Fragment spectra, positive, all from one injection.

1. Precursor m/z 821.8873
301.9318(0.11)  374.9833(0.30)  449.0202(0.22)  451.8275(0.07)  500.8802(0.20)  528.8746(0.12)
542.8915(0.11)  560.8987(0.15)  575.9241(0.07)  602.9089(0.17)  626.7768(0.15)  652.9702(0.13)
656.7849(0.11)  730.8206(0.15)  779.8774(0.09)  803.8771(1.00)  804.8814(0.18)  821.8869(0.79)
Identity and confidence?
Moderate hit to Iohexol, N(CC(O)CO)C(=O)c1c(I)c(C(=O)NCC(O)CO)c(I)c(N(CC(O)CO)C(C)=O)c1I; C19H26I3N3O9 as [M+H]+. The formula is firmer than the structure. It comes off at 2.1 min.

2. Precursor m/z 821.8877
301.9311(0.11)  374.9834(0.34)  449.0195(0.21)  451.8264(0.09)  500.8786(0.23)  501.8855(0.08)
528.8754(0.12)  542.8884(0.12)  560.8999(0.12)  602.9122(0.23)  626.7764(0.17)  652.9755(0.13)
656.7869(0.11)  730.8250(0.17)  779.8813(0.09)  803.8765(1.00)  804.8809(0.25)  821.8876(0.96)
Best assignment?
Formula C19H26I3N3O9, ion [M+H]+. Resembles Iohexol (CC(=O)N(CC(O)CO)c1c(I)c(C(=O)NCC(O)CO)c(I)c(C(=O)NCC(O)CO)c1I) but not peak for peak; possibly an isomer. It comes off at 2.1 min.

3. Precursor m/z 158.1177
83.0119(0.04) [C4H3O2+ (C4H13N lost)]  86.0603(0.14) [C4H8NO+ (C4H8O lost)]  87.0679(0.10)  95.0129(0.03)  97.0661(0.04)  97.9659(0.04)
98.0958(0.21) [C6H12N+ (C2H4O2 lost)]  106.9914(0.03)  112.0736(0.15)  114.0844(0.04)  117.9344(0.04)  122.0881(0.06)
125.0031(0.15)  128.9490(0.03)  140.1065(0.28) [C8H14NO+ (H2O lost)]  142.1209(0.04)  146.9554(0.03)  158.1161(1.00) [C8H16NO2+ precursor]
What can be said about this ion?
Ion formula C8H16NO2+; adduct and structure open. Confidence 0.97. It comes off at 2.2 min.

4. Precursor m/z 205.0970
118.0646(0.11) [C8H8N+ (C3H5NO2 lost)]  144.0800(0.06) [C10H10N+ (CH3NO2 lost)]  146.0602(0.26) [C9H8NO+ (C2H5NO lost)]  159.0920(0.09) [C10H11N2+ (CH2O2 lost)]  188.0701(1.00) [C11H10NO2+ (NH3 lost)]  189.0742(0.08)
205.0971(0.13) [C11H13N2O2+ precursor]
Identity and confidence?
Neutral formula C11H12N2O2 ([M+H]+); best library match Tryptophan, SMILES NC(Cc1c[nH]c2ccccc12)C(=O)O. Alternative with the same formula: O=C(O)CNCc1c[nH]c2ccccc12. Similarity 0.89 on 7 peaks. It comes off at 2.2 min.

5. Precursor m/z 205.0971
118.0637(0.11)  132.0797(0.05) [C9H10N+ (C2H3NO2 lost)]  143.0716(0.03)  144.0810(0.10) [C10H10N+ (CH3NO2 lost)]  146.0590(0.33) [C9H8NO+ (C2H5NO lost)]  159.0908(0.08) [C10H11N2+ (CH2O2 lost)]
170.0596(0.05) [C11H8NO+ (H2O + NH3 lost)]  188.0704(1.00) [C11H10NO2+ (NH3 lost)]  189.0741(0.07)  205.0970(0.09) [C11H13N2O2+ precursor]
What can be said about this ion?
Level 2: Tryptophan | C11H12N2O2 | [M+H]+ | NC(Cc1c[nH]c2ccccc12)C(=O)O Ambiguous: O=C(O)CNCc1c[nH]c2ccccc12 fits too. It comes off at 2.2 min.

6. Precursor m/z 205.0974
118.0647(0.11) [C8H8N+ (C3H5NO2 lost)]  132.0793(0.06)  143.0724(0.05)  144.0805(0.10) [C10H10N+ (CH3NO2 lost)]  146.0600(0.41) [C9H8NO+ (C2H5NO lost)]  159.0915(0.09) [C10H11N2+ (CH2O2 lost)]
170.0598(0.05) [C11H8NO+ (H2O + NH3 lost)]  188.0706(1.00) [C11H10NO2+ (NH3 lost)]  189.0739(0.09)  205.0967(0.14) [C11H13N2O2+ precursor]
What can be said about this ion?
Level 2: Tryptophan | C11H12N2O2 | [M+H]+ | NC(Cc1c[nH]c2ccccc12)C(=O)O The isomer O=C(O)CNCc1c[nH]c2ccccc12 fits about as well. It comes off at 2.3 min.

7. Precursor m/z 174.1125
90.0550(0.31) [C3H8NO2+ (C5H8O lost)]  110.0635(0.05)  110.0959(0.04) [C7H12N+ (CH2O2 + H2O lost)]  123.0661(0.03)  129.0370(0.03)  137.0923(0.03)
138.0877(0.04)  146.0605(0.04)  156.1019(1.00) [C8H14NO2+ (H2O lost)]  157.1005(0.05)  174.1102(0.41) [C8H16NO3+ precursor]
What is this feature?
C8H16NO3+; most likely C8H15NO3 as [M+H]+. No structure assigned. Confidence 0.96. It comes off at 2.4 min.
Candidates for C8H15NO3 [M+H]+, with the chance of each: swainsonine, OC1CN2CCCC(O)C2C1O: 49%; 1-(hydroxymethyl)-2,3,5,6,7,8-hexahydropyrrolizine-1,2-diol, OCC1(O)C(O)CN2CCCC21: 6%; 1,2,3,5,6,7,8,8a-octahydroindolizine-1,7,8-triol, OC1CCN2CCC(O)C2C1O: 6%; something else: 39%

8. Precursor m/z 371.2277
87.0448(0.03)  89.0592(1.00) [C4H9O2+]  90.0629(0.06)  133.0857(0.96) [C6H13O3+]  134.0909(0.06)  177.1121(0.45) [C8H17O4+]
178.1153(0.05)  221.1354(0.10)  239.1490(0.03)  265.1660(0.03)  283.1732(0.06) [C12H27O7+ (C4H8O2 lost)]  327.2000(0.09) [C14H31O8+ (C2H4O lost)]
371.2269(0.74) [C16H35O9+ precursor]
Best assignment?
Ion formula C16H35O9+; adduct and structure open. Confidence 0.99. It comes off at 2.7 min.

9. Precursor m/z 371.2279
89.0592(0.89) [C4H9O2+]  90.0628(0.04)  133.0858(0.96) [C6H13O3+]  134.0887(0.06)  177.1121(0.50) [C8H17O4+]  178.1146(0.04)
221.1383(0.11) [C10H21O5+]  265.1650(0.03)  283.1759(0.08) [C12H27O7+ (C4H8O2 lost)]  327.2026(0.09)  371.2280(1.00) [C16H35O9+ precursor]
Best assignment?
Ion formula C16H35O9+; adduct and structure open. Confidence 0.99. It comes off at 2.7 min.

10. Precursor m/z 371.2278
89.0594(0.94) [C4H9O2+]  90.0632(0.04)  133.0857(1.00) [C6H13O3+]  134.0900(0.05)  177.1119(0.49) [C8H17O4+]  178.1154(0.06)
195.1224(0.03)  221.1370(0.09) [C10H21O5+]  239.1491(0.04)  265.1641(0.04) [C12H25O6+]  283.1786(0.06)  327.2016(0.07) [C14H31O8+ (C2H4O lost)]
353.2188(0.03)  371.2270(0.99) [C16H35O9+ precursor]
Best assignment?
Ion formula C16H35O9+; adduct and structure open. Confidence 0.99. It comes off at 2.7 min.

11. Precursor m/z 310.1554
81.0696(0.02) [C6H9+]  103.0759(0.02) [C5H11O2+]  126.0911(0.03) [C7H12NO+]  170.0614(0.03)  183.0756(0.02)  184.0738(0.03)
185.0796(0.03)  186.0911(0.40) [C12H12NO+]  200.1057(0.26) [C13H14NO+]  201.1080(0.03)  228.0995(0.04)  249.1626(0.03)
275.1017(0.03)  293.1858(0.05)  308.1053(0.03)  308.1628(0.03)  308.2002(0.05)  310.1538(1.00) [C18H20N3O2+ precursor]
What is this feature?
C18H20N3O2+; most likely C18H19N3O2 as [M+H]+. No structure assigned. Likely class: Indoles and derivatives. Confidence 0.96. It comes off at 2.8 min.
Candidates for C18H19N3O2 [M+H]+, with the chance of each: Cc1nccn1CC1CCc2c(c3cccc(O)c3n2C)C1=O: 21%; Cc1nccn1CC1CCc2c(c3cc(O)ccc3n2C)C1=O: 14%; Cc1nccn1CC1CCc2c(c3ccc(O)cc3n2C)C1=O: 14%; something else: 51%

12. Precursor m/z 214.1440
83.0854(0.16) [C6H11+]  126.0909(1.00) [C7H12NO+ (C4H8O2 lost)]  127.0951(0.07)  196.1321(0.13) [C11H18NO2+ (H2O lost)]  214.1443(0.99) [C11H20NO3+ precursor]
What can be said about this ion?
Ion formula C11H20NO3+; adduct and structure open. Confidence 1.00. It comes off at 3.0 min.

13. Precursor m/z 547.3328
87.0435(0.04) [C4H7O2+]  89.0592(0.54) [C4H9O2+]  90.0636(0.04)  131.0691(0.05) [C6H11O3+]  133.0855(0.75) [C6H13O3+]  134.0890(0.05)
175.0967(0.05) [C8H15O4+]  177.1118(0.44) [C8H17O4+]  178.1148(0.03)  221.1377(0.17) [C10H21O5+]  265.1647(0.09) [C12H25O6+]  283.1727(0.03)
309.1909(0.06) [C14H29O7+]  327.2015(0.03) [C14H31O8+]  353.2185(0.04)  459.2813(0.03) [C20H43O11+ (C4H8O2 lost)]  503.3058(0.06) [C22H47O12+ (C2H4O lost)]  547.3315(1.00) [C24H51O13+ precursor]
Identity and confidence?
Ion formula C24H51O13+; adduct and structure open. Confidence 0.99. It comes off at 3.1 min.

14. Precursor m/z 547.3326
87.0435(0.05) [C4H7O2+]  89.0592(0.62) [C4H9O2+]  131.0708(0.05) [C6H11O3+]  133.0858(0.76) [C6H13O3+]  134.0891(0.04)  175.0959(0.04) [C8H15O4+]
177.1118(0.52) [C8H17O4+]  178.1154(0.04)  221.1382(0.18) [C10H21O5+]  265.1659(0.08)  283.1770(0.04)  309.1914(0.06) [C14H29O7+]
327.2029(0.03)  353.2156(0.04) [C16H33O8+]  397.2459(0.04)  459.2834(0.04)  503.3040(0.04) [C22H47O12+ (C2H4O lost)]  547.3329(1.00) [C24H51O13+ precursor]
What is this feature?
Ion formula C24H51O13+; adduct and structure open. Confidence 0.99. It comes off at 3.1 min.

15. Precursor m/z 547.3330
87.0431(0.07) [C4H7O2+]  89.0591(0.60) [C4H9O2+]  131.0700(0.05) [C6H11O3+]  133.0857(0.83) [C6H13O3+]  134.0879(0.05)  175.0974(0.03)
177.1120(0.51) [C8H17O4+]  178.1151(0.03)  221.1380(0.19) [C10H21O5+]  265.1645(0.09) [C12H25O6+]  283.1765(0.04)  309.1909(0.08) [C14H29O7+]
327.2044(0.05)  353.2224(0.05)  459.2763(0.04)  503.3044(0.06) [C22H47O12+ (C2H4O lost)]  529.3298(0.03)  547.3315(1.00) [C24H51O13+ precursor]
Identity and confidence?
Ion formula C24H51O13+; adduct and structure open. Confidence 0.99. It comes off at 3.1 min.

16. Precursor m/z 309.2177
124.0746(0.06) [C7H10NO+]  126.0911(0.09) [C7H12NO+]  136.0756(0.33) [C8H10NO+]  138.0909(0.32) [C8H12NO+]  139.0959(0.04)  152.0713(0.22) [C8H10NO2+]
153.0701(0.04)  164.0709(1.00) [C9H10NO2+]  165.0702(0.10) [C13H9+]  170.0844(0.06)  182.0814(0.16) [C9H12NO3+]  183.0850(0.04)
194.1411(0.16) [C11H18N2O+•]  263.2124(0.12) [C16H27N2O+ (CH2O2 lost)]  289.1570(0.04)  290.1562(0.06)  307.1630(0.09)  309.2171(0.38) [C17H29N2O3+ precursor]
Which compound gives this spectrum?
C17H29N2O3+; most likely C17H28N2O3 as [M+H]+. No structure assigned. Confidence 0.75. It comes off at 3.1 min.

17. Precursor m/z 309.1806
83.0851(0.14) [C6H11+]  124.0764(0.06)  126.0910(0.62) [C7H12NO+]  127.0953(0.08)  136.0757(0.19) [C8H10NO+]  138.0918(0.33) [C8H12NO+]
139.0943(0.05)  152.0716(0.15)  164.0706(0.88) [C9H10NO2+]  165.0737(0.16)  166.0872(0.24)  182.0815(0.29) [C9H12NO3+]
183.0810(0.05) [C13H11O+]  289.1547(0.17)  291.1700(1.00) [C16H23N2O3+ (H2O lost)]  292.1750(0.22)  307.1651(0.20)  309.1817(0.54) [C16H25N2O4+ precursor]
Identity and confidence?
Ion formula C16H25N2O4+; adduct and structure open. Confidence 0.94. It comes off at 3.2 min.

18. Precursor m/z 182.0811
136.0753(0.41) [C8H10NO+ (CH2O2 lost)]  164.0705(1.00) [C9H10NO2+ (H2O lost)]  165.0758(0.06)  182.0799(0.17) [C9H12NO3+ precursor]
What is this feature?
Ion formula C9H12NO3+; adduct and structure open. Confidence 1.00. It comes off at 3.2 min.

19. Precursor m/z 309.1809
83.0850(0.16) [C6H11+]  124.0751(0.05) [C7H10NO+]  126.0909(0.55) [C7H12NO+]  136.0746(0.13) [C8H10NO+]  138.0918(0.22) [C8H12NO+]  152.0698(0.11) [C8H10NO2+]
164.0705(0.33) [C9H10NO2+]  165.0713(0.05)  166.0868(0.30) [C9H12NO2+]  182.0803(0.19) [C9H12NO3+]  184.0943(0.04)  249.1592(0.05) [C14H21N2O2+ (C2H4O2 lost)]
263.1757(0.05) [C15H23N2O2+ (CH2O2 lost)]  289.1558(0.04)  291.1705(1.00) [C16H23N2O3+ (H2O lost)]  292.1748(0.18)  307.1654(0.06)  309.1804(0.61) [C16H25N2O4+ precursor]
Identity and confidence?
Ion formula C16H25N2O4+; adduct and structure open. Confidence 0.94. It comes off at 3.2 min.

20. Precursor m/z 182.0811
136.0753(0.44) [C8H10NO+ (CH2O2 lost)]  137.0781(0.05)  164.0704(1.00) [C9H10NO2+ (H2O lost)]  165.0738(0.11)  182.0814(0.29) [C9H12NO3+ precursor]
What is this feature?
C9H12NO3+; most likely C9H11NO3 as [M+H]+. No structure assigned. Confidence 0.99. It comes off at 3.2 min.

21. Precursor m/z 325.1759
83.0848(0.04) [C6H11+]  126.0914(0.09) [C7H12NO+]  136.0756(0.28) [C8H10NO+]  164.0708(0.81) [C9H10NO2+]  165.0745(0.09)  182.0806(1.00) [C9H12NO3+]
183.0839(0.11)
What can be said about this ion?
Tentative composition C16H25N2O5+. Another ion of the same compound would help confirm this. Confidence 0.81. It comes off at 3.3 min.

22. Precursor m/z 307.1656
108.0433(0.10) [C6H6NO+]  122.0591(0.42) [C7H8NO+]  138.0926(0.15)  140.1064(0.14) [C8H14NO+]  150.0544(0.61) [C8H8NO2+]  152.0676(0.11)
164.0708(0.09) [C9H10NO2+]  174.0878(0.11)  174.1272(0.08) [C12H16N+]  188.1066(0.09) [C12H14NO+]  202.1219(0.16) [C13H16NO+]  230.1166(0.29) [C14H16NO2+ (C2H7NO2 lost)]
244.1326(0.29) [C15H18NO2+ (CH5NO2 lost)]  272.1281(0.30) [C16H18NO3+ (H2O + NH3 lost)]  289.1547(1.00) [C16H21N2O3+ (H2O lost)]  290.1399(0.42)  291.1454(0.11)  307.1640(0.68)
Annotation?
Ion formula C16H23N2O4+; adduct and structure open. Confidence 0.94. It comes off at 3.5 min.

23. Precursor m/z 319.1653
124.0757(0.06) [C7H10NO+]  132.0807(0.06) [C9H10N+]  134.0602(0.10) [C8H8NO+]  148.0758(0.54) [C9H10NO+]  149.0785(0.10)  166.0865(1.00) [C9H12NO2+]
167.0898(0.10)  176.0695(0.09) [C10H10NO2+]  194.0816(0.66) [C10H12NO3+]  195.0825(0.07)  231.1480(0.05) [C14H19N2O+ (C3H4O3 lost)]  273.1600(0.38) [C16H21N2O2+ (CH2O2 lost)]
274.1608(0.03)  291.1693(0.19) [C16H23N2O3+ (CO lost)]  292.1728(0.04)  301.1544(0.59) [C17H21N2O3+ (H2O lost)]  302.1545(0.15)  319.1649(0.50) [C17H23N2O4+ precursor]
What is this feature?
C17H23N2O4+; most likely C17H22N2O4 as [M+H]+. No structure assigned. Confidence 0.96. It comes off at 3.6 min.

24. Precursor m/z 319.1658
134.0602(0.17) [C8H8NO+]  135.0663(0.15)  148.0751(0.75) [C9H10NO+]  149.0785(0.10)  166.0869(0.73)  167.0887(0.10)
176.0707(0.14) [C10H10NO2+]  194.0813(1.00) [C10H12NO3+]  195.0845(0.10)  229.1333(0.17) [C14H17N2O+ (C3H6O3 lost)]  257.1291(0.08) [C15H17N2O2+ (C2H6O2 lost)]  271.1452(0.09)
273.1590(0.22) [C16H21N2O2+ (CH2O2 lost)]  289.1576(0.09)  291.1661(0.10)  301.1543(0.32) [C17H21N2O3+ (H2O lost)]  302.1583(0.09)  319.1664(0.24) [C17H23N2O4+ precursor]
Identity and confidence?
C17H23N2O4+; most likely C17H22N2O4 as [M+H]+. No structure assigned. Confidence 0.93. It comes off at 3.6 min.

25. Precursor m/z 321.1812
83.0854(0.09) [C6H11+]  108.0806(0.19) [C7H10N+]  126.0908(0.29) [C7H12NO+]  136.0758(0.25) [C8H10NO+]  150.0909(0.47) [C9H12NO+]  168.1018(1.00) [C9H14NO2+]
169.1043(0.09)  178.0862(0.45) [C10H12NO2+]  179.0882(0.06)  196.0968(0.50) [C10H14NO3+]  197.0984(0.06)  233.1654(0.06) [C14H21N2O+ (C3H4O3 lost)]
261.1600(0.06) [C15H21N2O2+ (C2H4O2 lost)]  275.1748(0.29) [C16H23N2O2+ (CH2O2 lost)]  293.1858(0.33) [C16H25N2O3+ (CO lost)]  303.1704(0.79) [C17H23N2O3+ (H2O lost)]  304.1737(0.18)  321.1808(0.98) [C17H25N2O4+ precursor]
What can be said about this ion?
Ion formula C17H25N2O4+; adduct and structure open. Confidence 1.00. It comes off at 3.7 min.

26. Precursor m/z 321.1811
83.0848(0.14) [C6H11+]  108.0808(0.17) [C7H10N+]  126.0904(0.30) [C7H12NO+]  136.0756(0.24) [C8H10NO+]  150.0913(0.43) [C9H12NO+]  151.0943(0.05)
168.1018(0.91) [C9H14NO2+]  169.1065(0.09)  178.0862(0.40) [C10H12NO2+]  196.0967(0.45) [C10H14NO3+]  233.1642(0.04) [C14H21N2O+ (C3H4O3 lost)]  261.1577(0.09)
275.1745(0.33) [C16H23N2O2+ (CH2O2 lost)]  293.1860(0.29) [C16H25N2O3+ (CO lost)]  294.1902(0.06)  303.1707(0.85) [C17H23N2O3+ (H2O lost)]  304.1731(0.12)  321.1809(1.00) [C17H25N2O4+ precursor]
What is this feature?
Ion formula C17H25N2O4+; adduct and structure open. Confidence 1.00. It comes off at 3.7 min.

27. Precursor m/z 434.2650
86.0955(0.03) [C5H12N+]  150.0888(0.02)  168.1024(0.13) [C9H14NO2+]  180.1018(0.04) [C10H14NO2+]  193.0938(0.03)  194.1042(0.08) [C10H14N2O2+•]
205.0953(0.02)  249.1575(0.03)  263.1748(0.18) [C15H23N2O2+]  264.1816(0.02) [C15H24N2O2+•]  291.1682(0.04)  308.1772(0.04) [C21H24O2+•]
309.1807(0.17) [C16H25N2O4+]  310.1862(0.02)  321.1790(0.03) [C17H25N2O4+]  388.2652(0.03)  432.2480(0.05)  434.2643(1.00) [C23H36N3O5+ precursor]
Annotation?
Ion formula C23H36N3O5+; adduct and structure open. Confidence 0.94. It comes off at 3.7 min.

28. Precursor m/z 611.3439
89.0592(0.19)  133.0867(0.16)  177.1114(0.11)  221.1371(0.07)  243.1520(0.08)  285.1604(0.06) [C17H21N2O2+]
301.1548(0.07) [C17H21N2O3+]  343.1665(0.13) [C22H21N3O+•]  344.1722(0.27) [C19H24N2O4+•]  466.2376(0.07) [C31H32NO3+]  468.2486(0.54) [C26H34N3O5+]  469.2522(0.13)
591.3154(0.08)  593.3329(0.39) [C33H45N4O6+ (H2O lost)]  594.3348(0.16)  608.8531(0.06)  609.3477(0.07)  611.3437(1.00) [C33H47N4O7+ precursor]
What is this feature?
C33H47N4O7+; most likely C33H46N4O7 as [M+H]+. No structure assigned. Confidence 0.91. It comes off at 3.8 min.

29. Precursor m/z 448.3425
80.0544(0.17)  81.0562(0.05)  89.0595(0.60)  102.0670(0.16)  124.0802(0.15)  133.0859(0.37)
146.0967(0.09) [C10H12N+]  155.0995(0.08)  177.1126(0.32)  178.1156(0.05)  188.1122(0.05)  193.1329(0.06)
199.1297(0.09)  211.1234(0.05)  323.2391(0.05)  430.3308(1.00) [C27H44NO3+ (H2O lost)]  431.3370(0.45)  448.3394(0.27) [C27H46NO4+ precursor]
Best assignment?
Ion formula C27H46NO4+; adduct and structure open. Confidence 0.91. It comes off at 3.9 min.

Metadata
Source: Homo sapiens
MS platform: maXis
Study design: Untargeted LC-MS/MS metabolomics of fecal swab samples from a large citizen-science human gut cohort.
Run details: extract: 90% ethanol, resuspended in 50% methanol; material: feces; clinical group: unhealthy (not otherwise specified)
Study: AmericanGut3K dataset
Keywords: Fecal
